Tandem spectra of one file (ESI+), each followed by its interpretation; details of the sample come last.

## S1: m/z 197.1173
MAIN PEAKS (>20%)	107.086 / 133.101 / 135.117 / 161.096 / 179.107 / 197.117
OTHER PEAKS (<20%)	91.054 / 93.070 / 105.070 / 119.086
[M+H]+ of Loliolide (C11H16O3); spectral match. CC1(C)CC(O)CC2(C)OC(=O)C=C12. Retention time: 544 s.
Peak formulas, by exact mass: m/z 91.054 C7H7+; m/z 93.070 C7H9+; m/z 105.070 C8H9+ (C3H8O3 lost); m/z 107.086 C8H11+ (C3H6O3 lost); m/z 119.086 C9H11+ (C2H6O3 lost); m/z 133.101 C10H13+ (CH2O2 + H2O lost); m/z 135.117 C10H15+ (CH2O3 lost); m/z 161.096 C11H13O+ (2 H2O lost); m/z 179.107 C11H15O2+ (H2O lost); m/z 197.117 C11H17O3+ precursor

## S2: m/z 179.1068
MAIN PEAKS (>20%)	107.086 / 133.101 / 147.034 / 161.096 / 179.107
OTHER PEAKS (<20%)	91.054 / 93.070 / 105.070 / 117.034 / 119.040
Composition C11H15O2+; not identified further. (p = 1.00) Co-elutes with S1, which gives this ion as a fragment: possibly formed in the source. Retention time: 545 s.
Peak formulas, by exact mass: m/z 91.054 C7H7+ (C4H8O2 lost); m/z 93.070 C7H9+ (C4H6O2 lost); m/z 105.070 C8H9+ (C3H6O2 lost); m/z 107.086 C8H11+ (C3H4O2 lost); m/z 117.034 C8H5O+ (C3H10O lost); m/z 133.101 C10H13+ (CH2O2 lost); m/z 161.096 C11H13O+ (H2O lost); m/z 179.107 C11H15O2+ precursor

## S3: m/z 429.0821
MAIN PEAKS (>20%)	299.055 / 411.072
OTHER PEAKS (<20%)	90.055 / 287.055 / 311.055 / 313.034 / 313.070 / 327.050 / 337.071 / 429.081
Composition C21H17O10+; not identified further. (p = 1.00). Retention time: 546 s.
Peak formulas, by exact mass: m/z 287.055 C15H11O6+; m/z 299.055 C16H11O6+; m/z 311.055 C17H11O6+; m/z 313.034 C16H9O7+; m/z 313.070 C17H13O6+; m/z 327.050 C17H11O7+; m/z 337.071 C19H13O6+ (C2H4O4 lost); m/z 411.072 C21H15O9+ (H2O lost); m/z 429.081 C21H17O10+ precursor

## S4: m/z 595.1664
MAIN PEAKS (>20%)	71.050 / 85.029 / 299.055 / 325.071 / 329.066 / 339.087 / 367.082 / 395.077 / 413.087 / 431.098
Composition C27H31O15+; not identified further. (p = 1.00). Retention time: 548 s.
Peak formulas, by exact mass: m/z 71.050 C4H7O+; m/z 85.029 C4H5O2+; m/z 299.055 C16H11O6+; m/z 325.071 C18H13O6+; m/z 329.066 C17H13O7+; m/z 339.087 C19H15O6+; m/z 367.082 C20H15O7+; m/z 413.087 C21H17O9+; m/z 431.098 C21H19O10+

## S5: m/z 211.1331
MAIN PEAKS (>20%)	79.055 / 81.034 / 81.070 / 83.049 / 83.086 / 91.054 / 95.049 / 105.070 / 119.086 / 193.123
Composition C12H19O3+; not identified further. (p = 1.00). Retention time: 548 s.
Peak formulas, by exact mass: m/z 79.055 C6H7+; m/z 81.034 C5H5O+; m/z 81.070 C6H9+; m/z 83.049 C5H7O+; m/z 83.086 C6H11+; m/z 91.054 C7H7+; m/z 95.049 C6H7O+; m/z 105.070 C8H9+; m/z 119.086 C9H11+ (C3H8O3 lost); m/z 193.123 C12H17O2+ (H2O lost)
Possible structures for C12H18O3 [M+H]+ (probability): 2-furan-octanoic acid, O=C(O)CCCCCCCc1ccco1: 47%; other: 53%

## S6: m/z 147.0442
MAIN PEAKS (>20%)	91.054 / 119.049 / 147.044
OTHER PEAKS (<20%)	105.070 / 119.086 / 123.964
Composition C9H7O2+; not identified further. Possibly formed in the source. (p = 1.00). Retention time: 549 s.
Peak formulas, by exact mass: m/z 91.054 C7H7+ (C2O2 lost); m/z 119.049 C8H7O+ (CO lost); m/z 147.044 C9H7O2+ precursor

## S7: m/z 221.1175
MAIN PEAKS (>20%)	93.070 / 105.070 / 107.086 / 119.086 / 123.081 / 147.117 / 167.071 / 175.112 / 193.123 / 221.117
Composition C13H17O3+; not identified further. (p = 1.00). Retention time: 550 s.
Peak formulas, by exact mass: m/z 93.070 C7H9+; m/z 105.070 C8H9+; m/z 107.086 C8H11+; m/z 119.086 C9H11+; m/z 123.081 C8H11O+ (C5H6O2 lost); m/z 147.117 C11H15+ (C2H2O3 lost); m/z 167.071 C9H11O3+ (C4H6 lost); m/z 175.112 C12H15O+ (CH2O2 lost); m/z 193.123 C12H17O2+ (CO lost); m/z 221.117 C13H17O3+ precursor

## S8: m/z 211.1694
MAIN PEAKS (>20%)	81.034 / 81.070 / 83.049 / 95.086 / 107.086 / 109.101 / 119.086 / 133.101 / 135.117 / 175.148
Composition C13H23O2+; not identified further. (p = 1.00). Retention time: 551 s.
Peak formulas, by exact mass: m/z 81.034 C5H5O+; m/z 81.070 C6H9+; m/z 83.049 C5H7O+; m/z 95.086 C7H11+; m/z 107.086 C8H11+; m/z 109.101 C8H13+; m/z 133.101 C10H13+ (C3H10O2 lost); m/z 135.117 C10H15+ (C3H8O2 lost); m/z 175.148 C13H19+ (2 H2O lost)

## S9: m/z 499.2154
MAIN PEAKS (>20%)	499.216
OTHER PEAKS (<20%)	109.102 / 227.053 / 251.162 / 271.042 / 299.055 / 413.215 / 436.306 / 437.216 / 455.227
Ion C22H36NaO11+, likely [M+Na]+ of C22H36O11; structure open. (p = 0.97). Retention time: 551 s.
Peak formulas, by exact mass: m/z 109.102 C8H13+; m/z 227.053 C8H12NaO6+; m/z 251.162 C13H24NaO3+; m/z 271.042 C9H12NaO8+; m/z 413.215 C19H34NaO8+ (C3H2O3 lost); m/z 437.216 C21H34NaO8+ (CH2O3 lost); m/z 455.227 C21H36NaO9+ (CO2 lost); m/z 499.216 C22H36NaO11+ precursor

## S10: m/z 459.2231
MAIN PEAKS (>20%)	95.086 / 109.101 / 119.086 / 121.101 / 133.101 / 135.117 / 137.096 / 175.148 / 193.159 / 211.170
Ion C22H35O10+, likely [M+H]+ of C22H34O10; structure open. (p = 0.95). Retention time: 552 s.
Peak formulas, by exact mass: m/z 95.086 C7H11+; m/z 109.101 C8H13+; m/z 119.086 C9H11+; m/z 121.101 C9H13+; m/z 133.101 C10H13+; m/z 135.117 C10H15+; m/z 137.096 C9H13O+; m/z 175.148 C13H19+; m/z 193.159 C13H21O+; m/z 211.170 C13H23O2+
Possible structures for C22H34O10 [M+H]+ (probability): CC1=CC(=O)CC(C)(C)C1CCC(C)OC1OC(COC(=O)CC(=O)O)C(O)C(O)C1O: 51%; other: 49%

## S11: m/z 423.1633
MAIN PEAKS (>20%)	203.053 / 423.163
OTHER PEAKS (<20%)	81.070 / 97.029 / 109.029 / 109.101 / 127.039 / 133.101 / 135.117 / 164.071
Ion C19H28NaO9+, likely [M+Na]+ of C19H28O9; structure open. (p = 0.93). Retention time: 552 s.
Peak formulas, by exact mass: m/z 81.070 C6H9+; m/z 97.029 C5H5O2+; m/z 109.029 C6H5O2+; m/z 109.101 C8H13+; m/z 127.039 C6H7O3+; m/z 133.101 C10H13+; m/z 135.117 C10H15+; m/z 203.053 C6H12NaO6+; m/z 423.163 C19H28NaO9+ precursor

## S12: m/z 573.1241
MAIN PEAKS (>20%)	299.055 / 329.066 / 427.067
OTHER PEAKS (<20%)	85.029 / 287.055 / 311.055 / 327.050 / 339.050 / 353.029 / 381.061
Ion C27H25O14+, likely [M+H]+ of C27H24O14; structure open. (p = 0.96). Retention time: 553 s.
Peak formulas, by exact mass: m/z 85.029 C4H5O2+; m/z 287.055 C15H11O6+; m/z 299.055 C16H11O6+; m/z 311.055 C17H11O6+; m/z 327.050 C17H11O7+; m/z 329.066 C17H13O7+; m/z 339.050 C18H11O7+; m/z 381.061 C20H13O8+; m/z 427.067 C21H15O10+

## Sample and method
Study organism: Solanum lycopersicum
Acquired on: Q Exactive
Extract: methanol-water (1:1)
Method: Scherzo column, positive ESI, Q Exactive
Material: soil
Dataset: Tomato Endophyte Positive Mode
